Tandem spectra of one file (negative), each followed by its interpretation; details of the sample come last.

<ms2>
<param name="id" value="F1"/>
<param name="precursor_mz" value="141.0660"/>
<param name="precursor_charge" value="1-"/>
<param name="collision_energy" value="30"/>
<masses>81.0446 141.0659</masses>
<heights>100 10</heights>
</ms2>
Ion formula C6H9N2O2-; adduct and structure open. (p = 0.90). tR 6.7 min.
Assigned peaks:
  81.0446 = C4H5N2- (C2H4O2 lost)
  141.0659 = precursor

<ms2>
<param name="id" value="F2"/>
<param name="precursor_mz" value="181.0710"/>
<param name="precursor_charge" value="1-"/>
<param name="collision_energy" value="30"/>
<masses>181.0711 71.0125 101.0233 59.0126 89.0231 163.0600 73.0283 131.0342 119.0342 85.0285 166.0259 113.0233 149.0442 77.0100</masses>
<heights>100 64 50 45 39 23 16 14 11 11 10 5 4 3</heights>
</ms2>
C6H14O6, [M-H]-: Mannitol or an isomer (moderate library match). OCC(O)C(O)C(O)C(O)CO. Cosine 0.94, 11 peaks. tR 7.0 min.
Assigned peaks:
  59.0126 = C2H3O2- (C4H10O4 lost)
  71.0125 = C3H3O2- (C3H10O4 lost)
  73.0283 = C3H5O2- (C3H8O4 lost)
  85.0285 = C4H5O2- (C2H8O4 lost)
  89.0231 = C3H5O3- (C3H8O3 lost)
  101.0233 = C4H5O3- (C2H8O3 lost)
  113.0233 = C5H5O3- (CH8O3 lost)
  119.0342 = C4H7O4- (C2H6O2 lost)
  131.0342 = C5H7O4- (CH6O2 lost)
  149.0442 = C5H9O5- (CH4O lost)
  163.0600 = C6H11O5- (H2O lost)
  181.0711 = precursor

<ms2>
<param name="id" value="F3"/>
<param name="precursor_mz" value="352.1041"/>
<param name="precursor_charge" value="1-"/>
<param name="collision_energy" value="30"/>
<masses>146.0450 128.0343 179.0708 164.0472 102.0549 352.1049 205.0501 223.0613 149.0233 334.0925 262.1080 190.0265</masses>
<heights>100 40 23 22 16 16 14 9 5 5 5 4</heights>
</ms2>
Likely formula C16H19NO8 ([M-H]-, ion C16H18NO8-). Likely class: Carboxylic acids and derivatives. (p = 1.00). tR 7.1 min.
Candidates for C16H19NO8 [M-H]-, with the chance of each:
  19% COc1cc(C=CC(=O)NC(CCC(=O)O)C(=O)O)cc(OC)c1O (in silico)
  81% not listed
Assigned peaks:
  102.0549 = C4H8NO2-
  128.0343 = C5H6NO3-
  146.0450 = C5H8NO4-
  149.0233 = C8H5O3-
  164.0472 = C9H8O3-•
  179.0708 = C10H11O3- (C6H7NO5 lost)
  205.0501 = C11H9O4- (C5H9NO4 lost)
  262.1080 = C14H16NO4- (C2H2O4 lost)
  334.0925 = C16H16NO7- (H2O lost)

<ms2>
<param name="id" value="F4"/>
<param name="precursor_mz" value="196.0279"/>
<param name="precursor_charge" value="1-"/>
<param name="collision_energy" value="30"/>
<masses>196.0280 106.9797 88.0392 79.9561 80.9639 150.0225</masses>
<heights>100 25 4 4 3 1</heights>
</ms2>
Tentative composition C5H10NO5S-. (p = 0.86). tR 7.1 min.
Assigned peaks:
  80.9639 = HO3S- (C5H9NO2 lost)
  88.0392 = C3H6NO2- (C2H4O3S lost)
  106.9797 = C2H3O3S- (C3H7NO2 lost)
  150.0225 = C4H8NO3S- (CH2O2 lost)
  196.0280 = precursor

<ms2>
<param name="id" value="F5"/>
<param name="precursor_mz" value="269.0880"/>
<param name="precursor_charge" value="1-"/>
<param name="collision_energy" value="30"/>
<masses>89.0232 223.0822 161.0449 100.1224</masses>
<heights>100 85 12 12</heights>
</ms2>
Ion formula C9H17O9-; adduct and structure open. (p = 1.00). tR 7.2 min.
Assigned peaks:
  89.0232 = C3H5O3- (C6H12O6 lost)
  161.0449 = C6H9O5- (C3H8O4 lost)

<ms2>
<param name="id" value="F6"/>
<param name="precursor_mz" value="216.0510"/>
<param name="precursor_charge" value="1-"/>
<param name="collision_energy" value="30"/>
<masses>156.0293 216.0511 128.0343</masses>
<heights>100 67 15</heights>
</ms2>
Ion formula C8H10NO6-; adduct and structure open. (p = 0.96). tR 7.2 min.
Assigned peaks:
  128.0343 = C5H6NO3- (C3H4O3 lost)
  156.0293 = C6H6NO4- (C2H4O2 lost)
  216.0511 = precursor

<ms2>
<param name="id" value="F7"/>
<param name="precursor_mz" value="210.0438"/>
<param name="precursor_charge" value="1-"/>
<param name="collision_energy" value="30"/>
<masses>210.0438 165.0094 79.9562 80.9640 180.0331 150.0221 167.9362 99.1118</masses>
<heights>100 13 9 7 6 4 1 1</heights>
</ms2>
Ion formula C6H12NO5S-; adduct and structure open. (p = 0.99). tR 7.2 min.
Assigned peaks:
  80.9640 = HO3S- (C6H11NO2 lost)
  150.0221 = C4H8NO3S- (C2H4O2 lost)
  180.0331 = C5H10NO4S- (CH2O lost)
  210.0438 = precursor

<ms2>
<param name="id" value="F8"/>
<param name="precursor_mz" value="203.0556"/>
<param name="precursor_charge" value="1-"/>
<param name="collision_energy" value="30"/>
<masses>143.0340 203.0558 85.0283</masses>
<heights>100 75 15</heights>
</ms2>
Tentative composition C8H11O6-. (p = 0.69). tR 7.4 min.
Assigned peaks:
  85.0283 = C4H5O2- (C4H6O4 lost)
  143.0340 = C6H7O4- (C2H4O2 lost)
  203.0558 = precursor

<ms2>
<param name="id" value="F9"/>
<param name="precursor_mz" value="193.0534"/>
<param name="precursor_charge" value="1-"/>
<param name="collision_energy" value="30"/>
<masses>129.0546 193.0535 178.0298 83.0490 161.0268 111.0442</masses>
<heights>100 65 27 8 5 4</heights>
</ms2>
Ion formula C7H13O4S-; adduct and structure open. (p = 0.93). tR 7.5 min.
Assigned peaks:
  83.0490 = C5H7O- (C2H6O3S lost)
  111.0442 = C6H7O2- (CH6O2S lost)
  129.0546 = C6H9O3- (CH4OS lost)
  161.0268 = C6H9O3S- (CH4O lost)
  193.0535 = precursor

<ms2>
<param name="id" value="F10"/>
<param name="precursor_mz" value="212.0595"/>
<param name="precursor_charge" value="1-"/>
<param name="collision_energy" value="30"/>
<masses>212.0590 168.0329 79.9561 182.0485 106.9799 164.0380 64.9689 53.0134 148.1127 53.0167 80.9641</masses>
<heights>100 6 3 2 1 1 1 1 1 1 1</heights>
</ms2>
Likely formula C6H15NO5S ([M-H]-, ion C6H14NO5S-). (p = 0.97). tR 7.5 min.
Candidates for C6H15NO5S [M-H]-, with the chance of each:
  45% O=S(=O)(O)CCN(CCO)CCO
  7% CC[N+]([O-])(CCO)CCS(=O)(=O)O (in silico)
  48% not listed
Assigned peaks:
  64.9689 = HO2S- (C6H13NO3 lost)
  80.9641 = HO3S- (C6H13NO2 lost)
  106.9799 = C2H3O3S- (C4H11NO2 lost)
  164.0380 = C5H10NO3S- (CH4O2 lost)
  168.0329 = C4H10NO4S- (C2H4O lost)
  182.0485 = C5H12NO4S- (CH2O lost)
  212.0590 = precursor

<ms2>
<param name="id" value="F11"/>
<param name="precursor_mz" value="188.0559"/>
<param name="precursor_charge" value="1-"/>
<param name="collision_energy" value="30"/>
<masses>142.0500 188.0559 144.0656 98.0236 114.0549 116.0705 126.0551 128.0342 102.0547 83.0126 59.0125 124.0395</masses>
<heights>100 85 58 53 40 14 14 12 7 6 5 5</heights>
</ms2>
Ion formula C7H10NO5-; adduct and structure open. (p = 0.99). tR 7.6 min.
Assigned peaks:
  59.0125 = C2H3O2- (C5H7NO3 lost)
  83.0126 = C4H3O2- (C3H7NO3 lost)
  98.0236 = C4H4NO2- (C3H6O3 lost)
  102.0547 = C4H8NO2- (C3H2O3 lost)
  114.0549 = C5H8NO2- (C2H2O3 lost)
  116.0705 = C5H10NO2- (C2O3 lost)
  124.0395 = C6H6NO2- (CH2O2 + H2O lost)
  126.0551 = C6H8NO2- (CH2O3 lost)
  128.0342 = C5H6NO3- (C2H4O2 lost)
  142.0500 = C6H8NO3- (CH2O2 lost)
  144.0656 = C6H10NO3- (CO2 lost)
  188.0559 = precursor

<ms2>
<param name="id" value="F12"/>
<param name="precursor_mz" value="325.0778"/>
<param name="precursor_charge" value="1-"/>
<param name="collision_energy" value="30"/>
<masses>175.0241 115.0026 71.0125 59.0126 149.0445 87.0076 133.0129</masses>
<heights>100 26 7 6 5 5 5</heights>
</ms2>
Likely formula C11H18O11 ([M-H]-, ion C11H17O11-). (p = 0.93). tR 7.6 min.
Candidates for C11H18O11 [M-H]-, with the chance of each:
  13% O=CC(O)C(O)C(O)C(O)C(=O)OC(C=O)C(O)C(O)CO
  87% not listed
Assigned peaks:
  59.0126 = C2H3O2-
  71.0125 = C3H3O2-
  87.0076 = C3H3O3-
  115.0026 = C4H3O4-
  133.0129 = C4H5O5- (C7H12O6 lost)
  149.0445 = C5H9O5- (C6H8O6 lost)
  175.0241 = C6H7O6- (C5H10O5 lost)

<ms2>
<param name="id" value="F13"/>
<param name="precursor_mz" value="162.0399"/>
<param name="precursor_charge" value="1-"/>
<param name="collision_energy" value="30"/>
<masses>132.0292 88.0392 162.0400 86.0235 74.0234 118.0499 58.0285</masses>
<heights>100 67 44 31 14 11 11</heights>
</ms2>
Likely formula C5H9NO5 ([M-H]-, ion C5H8NO5-). Likely class: Carboxylic acids and derivatives. (p = 0.99). tR 7.7 min.
Candidates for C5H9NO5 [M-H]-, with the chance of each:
  20% 2-(2,3-dihydroxypropanoylamino)acetic acid, O=C(O)CNC(=O)C(O)CO (in silico)
  80% not listed
Assigned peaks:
  58.0285 = C2H4NO- (C3H4O4 lost)
  74.0234 = C2H4NO2- (C3H4O3 lost)
  86.0235 = C3H4NO2- (C2H4O3 lost)
  88.0392 = C3H6NO2- (C2H2O3 lost)
  118.0499 = C4H8NO3- (CO2 lost)
  132.0292 = C4H6NO4- (CH2O lost)
  162.0400 = precursor

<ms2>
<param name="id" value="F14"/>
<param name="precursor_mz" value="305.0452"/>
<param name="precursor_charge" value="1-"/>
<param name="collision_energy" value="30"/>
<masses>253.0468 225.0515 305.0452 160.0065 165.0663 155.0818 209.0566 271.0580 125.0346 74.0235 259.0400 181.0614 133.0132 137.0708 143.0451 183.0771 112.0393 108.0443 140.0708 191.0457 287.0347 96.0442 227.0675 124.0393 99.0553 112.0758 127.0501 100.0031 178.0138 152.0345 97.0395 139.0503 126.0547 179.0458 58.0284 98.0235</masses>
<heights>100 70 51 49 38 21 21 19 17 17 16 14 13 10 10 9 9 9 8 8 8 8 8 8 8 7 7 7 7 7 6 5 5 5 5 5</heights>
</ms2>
Unassigned. tR 7.7 min.

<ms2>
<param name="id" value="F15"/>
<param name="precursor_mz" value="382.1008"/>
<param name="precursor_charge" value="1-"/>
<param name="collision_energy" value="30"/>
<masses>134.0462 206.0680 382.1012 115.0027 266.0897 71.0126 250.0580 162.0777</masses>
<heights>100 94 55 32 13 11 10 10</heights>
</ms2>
[M-H]- of S-N6-succinyladenosine (C14H17N5O8); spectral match. c1(NC(CC(=O)O)C(=O)O)ncnc2c1ncn2C1OC(CO)C(O)C1O Regioisomers cannot be ruled out by MS2. tR 7.7 min.
Assigned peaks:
  71.0126 = C3H3O2-
  115.0027 = C4H3O4-
  134.0462 = C5H4N5- deprotonated adenine
  162.0777 = C7H8N5-
  206.0680 = C10H10N2O3-•
  250.0580 = C11H10N2O5-•
  266.0897 = C12H14N2O5-•
  382.1012 = precursor

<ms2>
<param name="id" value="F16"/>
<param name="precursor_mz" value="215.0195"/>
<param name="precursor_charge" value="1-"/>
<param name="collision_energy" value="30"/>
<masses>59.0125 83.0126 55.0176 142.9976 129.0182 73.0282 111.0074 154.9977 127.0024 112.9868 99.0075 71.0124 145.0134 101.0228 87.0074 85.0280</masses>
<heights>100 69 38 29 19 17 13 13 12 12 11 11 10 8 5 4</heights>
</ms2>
Ion formula C8H7O7-; adduct and structure open. (p = 0.98). tR 7.8 min.
Assigned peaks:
  55.0176 = C3H3O- (C5H4O6 lost)
  59.0125 = C2H3O2- (C6H4O5 lost)
  71.0124 = C3H3O2- (C5H4O5 lost)
  83.0126 = C4H3O2- (C4H4O5 lost)
  85.0280 = C4H5O2- (C4H2O5 lost)
  87.0074 = C3H3O3- (C5H4O4 lost)
  99.0075 = C4H3O3- (C4H4O4 lost)
  101.0228 = C4H5O3- (C4H2O4 lost)
  111.0074 = C5H3O3- (C3H4O4 lost)
  112.9868 = C4HO4- (C4H6O3 lost)
  127.0024 = C5H3O4- (C3H4O3 lost)
  129.0182 = C5H5O4- (C3H2O3 lost)
  142.9976 = C5H3O5- (C3H4O2 lost)
  145.0134 = C5H5O5- (C3H2O2 lost)

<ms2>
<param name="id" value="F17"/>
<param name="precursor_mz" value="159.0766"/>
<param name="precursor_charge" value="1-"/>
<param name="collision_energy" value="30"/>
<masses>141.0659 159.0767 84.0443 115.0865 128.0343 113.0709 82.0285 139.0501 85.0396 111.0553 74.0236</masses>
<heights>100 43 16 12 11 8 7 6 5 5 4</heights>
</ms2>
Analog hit: Theanine | CCN=C(O)CCC(N)C(=O)O | [M-H]- | delta -14.0157 | -CH2. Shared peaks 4, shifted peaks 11. Ion C6H11N2O3-, neutral C6H12N2O3. Reads as one CH2 fewer (demethylated form or lower homolog). tR 7.9 min.
Assigned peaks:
  74.0236 = C2H4NO2- (C4H7NO lost)
  82.0285 = C4H4NO- (C2H7NO2 lost)
  84.0443 = C4H6NO- (C2H5NO2 lost)
  85.0396 = C3H5N2O- (C3H6O2 lost)
  111.0553 = C5H7N2O- (CH4O2 lost)
  113.0709 = C5H9N2O- (CH2O2 lost)
  115.0865 = C5H11N2O- (CO2 lost)
  128.0343 = C5H6NO3- (CH5N lost)
  141.0659 = C6H9N2O2- (H2O lost)
  159.0767 = precursor

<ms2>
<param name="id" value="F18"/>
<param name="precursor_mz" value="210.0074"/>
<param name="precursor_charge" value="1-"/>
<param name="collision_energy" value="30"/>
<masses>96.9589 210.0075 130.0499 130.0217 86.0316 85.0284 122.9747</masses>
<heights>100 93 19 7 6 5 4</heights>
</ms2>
Likely formula C5H9NO6S ([M-H]-, ion C5H8NO6S-). (p = 0.72). tR 8.1 min.
Assigned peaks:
  85.0284 = C4H5O2- (CH3NO4S lost)
  96.9589 = HO4S- (C5H7NO2 lost)
  122.9747 = C2H3O4S- (C3H5NO2 lost)
  130.0499 = C5H8NO3- (SO3 lost)
  210.0075 = precursor

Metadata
Organism or sample type: Arabidopsis thaliana
Acquired on: Thermo Q Exactive HF hybrid Orbitrap
Material: plant tissue
Method: HILIC amide, negative mode
Title: Arabidopsis Nit1 knockout metabolomics
